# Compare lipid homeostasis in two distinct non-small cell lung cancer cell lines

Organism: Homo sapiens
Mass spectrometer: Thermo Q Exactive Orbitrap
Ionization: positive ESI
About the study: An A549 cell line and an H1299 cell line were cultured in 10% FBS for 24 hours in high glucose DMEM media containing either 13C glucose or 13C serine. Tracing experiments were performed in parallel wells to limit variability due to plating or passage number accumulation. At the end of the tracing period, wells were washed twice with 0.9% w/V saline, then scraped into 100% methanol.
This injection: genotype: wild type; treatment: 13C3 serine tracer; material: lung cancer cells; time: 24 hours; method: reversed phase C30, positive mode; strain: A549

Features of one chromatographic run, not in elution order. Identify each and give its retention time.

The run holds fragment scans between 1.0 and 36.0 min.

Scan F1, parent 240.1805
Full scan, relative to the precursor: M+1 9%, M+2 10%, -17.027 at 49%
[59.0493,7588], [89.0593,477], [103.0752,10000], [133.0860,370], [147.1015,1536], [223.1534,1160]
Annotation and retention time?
[M+NH4]+ of C10H22O5: Tetraglyme, COCCOCCOCCOCCOC. Confidence 0.99. Eluted at 1.8 min.
Ranked candidates for C10H22O5 [M+NH4]+: Tetraglyme, COCCOCCOCCOCCOC (0.99); not listed (0.01)

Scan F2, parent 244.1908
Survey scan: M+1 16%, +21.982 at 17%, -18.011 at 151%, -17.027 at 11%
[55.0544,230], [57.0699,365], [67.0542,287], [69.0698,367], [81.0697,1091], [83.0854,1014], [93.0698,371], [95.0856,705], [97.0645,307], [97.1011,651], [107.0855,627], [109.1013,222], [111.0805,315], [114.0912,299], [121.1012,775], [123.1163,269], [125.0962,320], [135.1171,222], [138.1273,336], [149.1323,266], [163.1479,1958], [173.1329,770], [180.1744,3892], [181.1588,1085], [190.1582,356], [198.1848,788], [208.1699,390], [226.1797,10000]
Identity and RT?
Ion C13H26NO3+, likely [M+H]+ of C13H25NO3; structure open. Confidence 0.98. Eluted at 1.8 min.
Ranked candidates for C13H25NO3 [M+H]+: 13-amino-13-oxotridecanoic acid, NC(=O)CCCCCCCCCCCC(=O)O (in silico) (0.21); not listed (0.79)

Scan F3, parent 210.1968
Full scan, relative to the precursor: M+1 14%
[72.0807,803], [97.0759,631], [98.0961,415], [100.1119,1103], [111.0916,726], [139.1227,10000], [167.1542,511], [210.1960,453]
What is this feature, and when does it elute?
The ion is C12H24N3+. Confidence 0.98. Eluted at 1.7 min.

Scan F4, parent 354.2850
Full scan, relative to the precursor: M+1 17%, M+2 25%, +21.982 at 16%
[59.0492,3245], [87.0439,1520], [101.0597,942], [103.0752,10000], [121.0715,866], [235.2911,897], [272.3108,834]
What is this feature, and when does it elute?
Ion C17H40NO6+, likely [M+NH4]+ of C17H36O6; structure open. Confidence 0.91. Eluted at 1.9 min.
Ranked candidates for C17H36O6 [M+NH4]+: CCCCOCCOCCOCOCCOCCOCCCC (0.24); not listed (0.76)

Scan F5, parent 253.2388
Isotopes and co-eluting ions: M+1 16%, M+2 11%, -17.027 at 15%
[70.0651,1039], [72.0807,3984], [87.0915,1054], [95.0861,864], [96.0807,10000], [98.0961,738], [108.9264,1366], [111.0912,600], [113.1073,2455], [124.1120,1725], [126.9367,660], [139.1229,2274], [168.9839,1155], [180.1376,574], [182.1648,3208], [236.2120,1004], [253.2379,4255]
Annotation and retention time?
Best formula C14H28N4 as [M+H]+; not identified further. Eluted at 1.1 min.

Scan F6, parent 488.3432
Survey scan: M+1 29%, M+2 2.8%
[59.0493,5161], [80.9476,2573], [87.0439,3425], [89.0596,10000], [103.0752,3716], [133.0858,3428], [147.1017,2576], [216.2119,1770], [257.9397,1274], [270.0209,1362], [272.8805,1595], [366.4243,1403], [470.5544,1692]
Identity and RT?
Ion C22H50NO10+, likely [M+NH4]+ of C22H46O10; structure open. Likely class: Organooxygen compounds. Confidence 0.94. Eluted at 1.8 min.
Ranked candidates for C22H46O10 [M+NH4]+: CCCOCCOCCOCCOCCOCCOCCOCCOCCOCCOC (0.28); COCCOCCOCCOCCOCCOCCOCCOCCOCCOC(C)C (0.11); not listed (0.61)

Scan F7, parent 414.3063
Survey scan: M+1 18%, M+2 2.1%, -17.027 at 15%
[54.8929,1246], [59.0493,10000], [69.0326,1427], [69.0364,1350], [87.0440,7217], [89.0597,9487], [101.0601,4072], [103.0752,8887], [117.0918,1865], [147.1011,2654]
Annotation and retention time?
Ion C19H44NO8+, likely [M+NH4]+ of C19H40O8; structure open. Confidence 0.96. Eluted at 1.8 min.
Ranked candidates for C19H40O8 [M+NH4]+: CC(CO)OCC(C)OCC(C)OCC(C)OCC(C)OCCOCCO (in silico) (0.08); CC(O)COC(C)COC(C)COC(C)COC(C)COCCOCCO (in silico) (0.03); not listed (0.89)

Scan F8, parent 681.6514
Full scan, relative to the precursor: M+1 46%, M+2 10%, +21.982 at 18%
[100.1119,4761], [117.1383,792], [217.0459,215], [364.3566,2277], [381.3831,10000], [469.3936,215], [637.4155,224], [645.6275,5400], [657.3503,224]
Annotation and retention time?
Ion C42H85N2O4+, likely [M+H]+ of C42H84N2O4; structure open. Likely class: Fatty Acyls. Confidence 0.99. Eluted at 1.0 min.
Ranked candidates for C42H84N2O4 [M+H]+: CCCCCCC(O)CCCCCCCCCCC(=O)NCCCCCCNC(=O)CCCCCCCCCCC(O)CCCCCC (0.30); not listed (0.70)

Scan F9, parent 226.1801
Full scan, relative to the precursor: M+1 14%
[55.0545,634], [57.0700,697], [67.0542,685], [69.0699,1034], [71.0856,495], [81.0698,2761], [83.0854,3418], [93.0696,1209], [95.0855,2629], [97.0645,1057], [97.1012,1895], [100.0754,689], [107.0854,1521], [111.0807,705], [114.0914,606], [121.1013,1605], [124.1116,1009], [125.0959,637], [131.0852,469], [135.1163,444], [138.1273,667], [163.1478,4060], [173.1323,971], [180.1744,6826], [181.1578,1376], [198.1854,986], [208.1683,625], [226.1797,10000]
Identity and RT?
The ion is C13H24NO2+. Confidence 1.00. Eluted at 1.9 min.

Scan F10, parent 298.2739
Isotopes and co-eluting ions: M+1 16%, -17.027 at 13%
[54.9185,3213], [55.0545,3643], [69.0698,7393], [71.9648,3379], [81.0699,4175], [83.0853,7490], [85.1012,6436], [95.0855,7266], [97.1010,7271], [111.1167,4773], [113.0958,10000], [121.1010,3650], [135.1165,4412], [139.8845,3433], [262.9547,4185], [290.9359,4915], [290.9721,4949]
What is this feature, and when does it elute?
The ion is C18H36NO2+. Confidence 1.00. Eluted at 2.0 min.

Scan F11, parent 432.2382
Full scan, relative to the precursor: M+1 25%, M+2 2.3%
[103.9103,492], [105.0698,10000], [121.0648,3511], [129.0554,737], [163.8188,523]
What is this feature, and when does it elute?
Ion C24H34NO6+, likely [M+NH4]+ of C24H30O6; structure open. Confidence 0.98. Eluted at 1.9 min.

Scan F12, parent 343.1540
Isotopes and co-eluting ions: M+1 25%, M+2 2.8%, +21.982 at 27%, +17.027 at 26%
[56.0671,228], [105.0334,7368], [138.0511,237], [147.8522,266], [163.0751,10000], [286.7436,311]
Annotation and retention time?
The ion is C20H23O5+. Confidence 0.99. Eluted at 2.3 min.
Ranked candidates for C20H22O5 [M+H]+: Di(propylene glycol) dibenzoate, CC(COCC(C)OC(=O)c1ccccc1)OC(=O)c1ccccc1 (0.13); 3-(3-benzoyloxypropoxy)propyl benzoate, O=C(OCCCOCCCOC(=O)c1ccccc1)c1ccccc1 (0.12); 2-(2-benzoyloxypropoxy)propyl benzoate, CC(COC(=O)c1ccccc1)OCC(C)OC(=O)c1ccccc1 (0.12); not listed (0.63)

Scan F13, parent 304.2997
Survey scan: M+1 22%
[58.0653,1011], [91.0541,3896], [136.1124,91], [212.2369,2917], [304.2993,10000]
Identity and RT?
Benzododecinium, CCCCCCCCCCCC[N+](C)(C)Cc1ccccc1 or a close isomer (C21H38N, [M]+). Confidence 0.97. Eluted at 2.1 min.
Ranked candidates for C21H38N [M]+: Benzododecinium, CCCCCCCCCCCC[N+](C)(C)Cc1ccccc1 (0.97); not listed (0.03)

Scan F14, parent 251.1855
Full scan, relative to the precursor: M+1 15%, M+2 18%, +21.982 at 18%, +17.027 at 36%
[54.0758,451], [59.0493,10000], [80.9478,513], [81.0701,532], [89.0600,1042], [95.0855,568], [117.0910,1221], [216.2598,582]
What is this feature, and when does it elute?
Ion C12H27O5+, likely [M+H]+ of C12H26O5; structure open. Confidence 0.93. Eluted at 1.9 min.
Ranked candidates for C12H26O5 [M+H]+: Tetrapropylene glycol, CC(O)COC(C)COC(C)COC(C)CO (0.53); CC(O)COC(C)COCC(C)OCC(C)O (0.06); 1-[2-[2-(2-hydroxypropoxy)propoxy]propoxy]propan-2-ol, CC(O)COCC(C)OCC(C)OCC(C)O (0.05); CC(O)COCC(C)OC(C)COCC(C)O (0.05); 3-[3-[3-(3-hydroxypropoxy)propoxy]propoxy]propan-1-ol, OCCCOCCCOCCCOCCCO (0.05); not listed (0.26)

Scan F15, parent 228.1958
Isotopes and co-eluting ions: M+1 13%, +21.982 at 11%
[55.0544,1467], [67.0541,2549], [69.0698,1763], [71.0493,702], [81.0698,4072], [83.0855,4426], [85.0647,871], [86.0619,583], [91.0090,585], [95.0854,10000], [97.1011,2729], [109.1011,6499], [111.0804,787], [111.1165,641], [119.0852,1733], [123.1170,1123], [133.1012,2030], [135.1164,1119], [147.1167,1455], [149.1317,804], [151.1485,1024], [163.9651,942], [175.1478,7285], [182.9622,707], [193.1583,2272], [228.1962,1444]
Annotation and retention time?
The ion is C13H26NO2+. Confidence 1.00. Eluted at 2.0 min.

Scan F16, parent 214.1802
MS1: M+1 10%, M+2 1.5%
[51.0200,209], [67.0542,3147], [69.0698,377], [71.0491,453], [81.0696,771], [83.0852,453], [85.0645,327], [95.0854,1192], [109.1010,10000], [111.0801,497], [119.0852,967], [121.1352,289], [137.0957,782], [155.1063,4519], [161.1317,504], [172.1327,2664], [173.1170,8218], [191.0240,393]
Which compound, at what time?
The ion is C12H24NO2+. Confidence 0.98. Eluted at 2.0 min.

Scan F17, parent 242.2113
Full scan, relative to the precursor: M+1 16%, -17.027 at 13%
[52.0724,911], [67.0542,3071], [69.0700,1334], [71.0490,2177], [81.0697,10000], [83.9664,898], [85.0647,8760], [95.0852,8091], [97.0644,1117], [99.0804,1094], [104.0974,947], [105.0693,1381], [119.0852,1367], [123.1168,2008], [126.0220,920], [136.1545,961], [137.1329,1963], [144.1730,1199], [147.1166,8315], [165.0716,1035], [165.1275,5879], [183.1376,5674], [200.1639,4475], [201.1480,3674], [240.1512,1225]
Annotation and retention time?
The ion is C14H28NO2+. Confidence 0.93. Eluted at 2.2 min.

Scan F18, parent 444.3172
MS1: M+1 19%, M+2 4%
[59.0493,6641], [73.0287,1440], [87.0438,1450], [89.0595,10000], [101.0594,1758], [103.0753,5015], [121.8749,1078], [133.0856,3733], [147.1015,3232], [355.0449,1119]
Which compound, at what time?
Ion C20H46NO9+, likely [M+NH4]+ of C20H42O9; structure open. Confidence 0.98. Eluted at 1.8 min.

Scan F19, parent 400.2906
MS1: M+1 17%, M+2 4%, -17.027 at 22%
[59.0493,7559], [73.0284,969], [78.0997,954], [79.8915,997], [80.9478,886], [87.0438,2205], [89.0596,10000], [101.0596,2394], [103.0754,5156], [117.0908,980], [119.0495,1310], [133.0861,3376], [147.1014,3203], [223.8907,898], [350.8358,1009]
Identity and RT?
Ion C18H42NO8+, likely [M+NH4]+ of C18H38O8; structure open. Confidence 0.96. Eluted at 1.8 min.
